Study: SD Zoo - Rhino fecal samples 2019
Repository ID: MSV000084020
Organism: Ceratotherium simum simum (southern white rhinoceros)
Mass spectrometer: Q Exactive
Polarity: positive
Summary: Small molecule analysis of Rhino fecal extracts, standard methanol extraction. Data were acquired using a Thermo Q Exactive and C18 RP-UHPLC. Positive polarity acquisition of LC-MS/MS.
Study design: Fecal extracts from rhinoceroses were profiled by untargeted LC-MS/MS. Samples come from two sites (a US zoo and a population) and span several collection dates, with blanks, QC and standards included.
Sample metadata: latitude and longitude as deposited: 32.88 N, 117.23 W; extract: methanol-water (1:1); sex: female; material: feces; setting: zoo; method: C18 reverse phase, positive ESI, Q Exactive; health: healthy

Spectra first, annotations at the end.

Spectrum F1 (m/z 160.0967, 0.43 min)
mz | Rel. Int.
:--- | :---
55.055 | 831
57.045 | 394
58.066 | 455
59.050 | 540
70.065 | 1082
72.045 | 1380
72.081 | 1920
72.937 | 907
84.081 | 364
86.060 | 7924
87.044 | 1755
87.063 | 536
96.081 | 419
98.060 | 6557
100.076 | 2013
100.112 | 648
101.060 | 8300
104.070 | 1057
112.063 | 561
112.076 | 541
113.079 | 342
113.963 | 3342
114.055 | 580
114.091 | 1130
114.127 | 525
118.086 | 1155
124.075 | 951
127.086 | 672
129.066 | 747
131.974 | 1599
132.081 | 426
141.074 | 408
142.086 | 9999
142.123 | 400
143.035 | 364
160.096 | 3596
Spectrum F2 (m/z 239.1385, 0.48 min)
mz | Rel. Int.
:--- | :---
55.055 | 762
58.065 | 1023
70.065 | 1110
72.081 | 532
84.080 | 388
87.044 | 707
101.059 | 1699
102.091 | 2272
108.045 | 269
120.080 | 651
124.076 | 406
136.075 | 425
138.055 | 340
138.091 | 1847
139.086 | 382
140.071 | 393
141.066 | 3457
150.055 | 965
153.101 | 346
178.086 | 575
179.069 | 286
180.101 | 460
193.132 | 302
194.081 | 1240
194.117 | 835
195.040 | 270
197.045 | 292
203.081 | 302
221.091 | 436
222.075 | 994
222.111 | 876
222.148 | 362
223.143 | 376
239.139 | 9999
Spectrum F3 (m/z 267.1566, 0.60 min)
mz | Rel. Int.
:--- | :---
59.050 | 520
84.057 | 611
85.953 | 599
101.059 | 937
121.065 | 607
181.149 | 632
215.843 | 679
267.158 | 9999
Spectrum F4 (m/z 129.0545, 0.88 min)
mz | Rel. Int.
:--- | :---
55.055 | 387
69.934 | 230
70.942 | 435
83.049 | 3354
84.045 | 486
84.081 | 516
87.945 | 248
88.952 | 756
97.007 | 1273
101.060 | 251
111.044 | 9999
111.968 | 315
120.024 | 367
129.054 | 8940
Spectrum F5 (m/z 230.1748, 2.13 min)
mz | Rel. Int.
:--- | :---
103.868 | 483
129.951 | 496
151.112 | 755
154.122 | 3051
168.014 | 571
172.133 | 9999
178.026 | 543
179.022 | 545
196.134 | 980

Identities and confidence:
F1 (160.0967): Likely formula C7H13NO3 ([M+H]+, ion C7H14NO3+). Class: Pyrrolidines. Confidence 0.93.
Fragment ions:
- 55.055 C4H7+
- 58.066 C3H8N+
- 59.050 C3H7O+
- 70.065 C4H8N+ loss of C3H6O3
- 72.045 C3H6NO+ loss of C4H8O2
- 72.081 C4H10N+ loss of C3H4O3
- 86.060 C4H8NO+ loss of C3H6O2
- 87.044 C4H7O2+ loss of C3H7NO
- 96.081 C6H10N+ loss of CH2O2 + H2O
- 98.060 C5H8NO+ loss of C2H6O2
- 100.076 C5H10NO+ loss of C2H4O2
- 101.060 C5H9O2+ loss of C2H5NO
- 104.070 C4H10NO2+ loss of C3H4O
- 112.076 C6H10NO+ loss of CH4O2
- 114.055 C5H8NO2+ loss of C2H6O
- 114.091 C6H12NO+ loss of CH2O2
- 118.086 C5H12NO2+ loss of C2H2O
- 124.075 C7H10NO+ loss of 2 H2O
- 142.086 C7H12NO2+ loss of H2O
- 160.096 C7H14NO3+ (precursor)
Structure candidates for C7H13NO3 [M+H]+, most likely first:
- 1-(2,3-dihydroxypropyl)pyrrolidin-2-one, O=C1CCCN1CC(O)CO (in silico) 19%
- other 81%
F2 (239.1385): Best ion formula, uncertain: C12H19N2O3+.
Fragment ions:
- 55.055 C4H7+
- 58.065 C3H8N+
- 70.065 C4H8N+
- 72.081 C4H10N+
- 84.080 C5H10N+
- 87.044 C4H7O2+
- 101.059 C5H9O2+
- 102.091 C5H12NO+
- 108.045 C6H6NO+
- 120.080 C8H10N+
- 124.076 C7H10NO+
- 136.075 C8H10NO+
- 138.055 C7H8NO2+
- 138.091 C8H12NO+
- 139.086 C7H11N2O+
- 140.071 C7H10NO2+ loss of C5H9NO
- 141.066 C6H9N2O2+ loss of C6H10O
- 150.055 C8H8NO2+ loss of C4H11NO
- 153.101 C8H13N2O+ loss of C4H6O2
- 178.086 C10H12NO2+ loss of C2H7NO
- 179.069 C10H11O3+ loss of C2H8N2
- 194.081 C10H12NO3+ loss of C2H7N
- 194.117 C11H16NO2+ loss of CH3NO
- 222.111 C12H16NO3+ loss of NH3
- 239.139 C12H19N2O3+ (precursor)
F3 (267.1566): Composition C13H24NaO4+; not identified further. Another ion of the same compound would help confirm this. Confidence 0.93.
Fragment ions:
- 59.050 C3H7O+
- 101.059 C5H9O2+
- 121.065 C8H9O+
- 267.158 C13H24NaO4+ (precursor)
F4 (129.0545): Composition C6H9O3+; not identified further. Another ion of the same compound would help confirm this. Confidence 0.95.
Fragment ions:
- 83.049 C5H7O+ loss of CH2O2
- 111.044 C6H7O2+ loss of H2O
- 129.054 C6H9O3+ (precursor)
F5 (230.1748): Likely formula C12H23NO3 ([M+H]+, ion C12H24NO3+).
Fragment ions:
- 151.112 C10H15O+ loss of C2H9NO2
- 154.122 C9H16NO+ loss of C3H8O2
- 172.133 C9H18NO2+ loss of C3H6O
- 196.134 C11H18NO2+ loss of CH6O
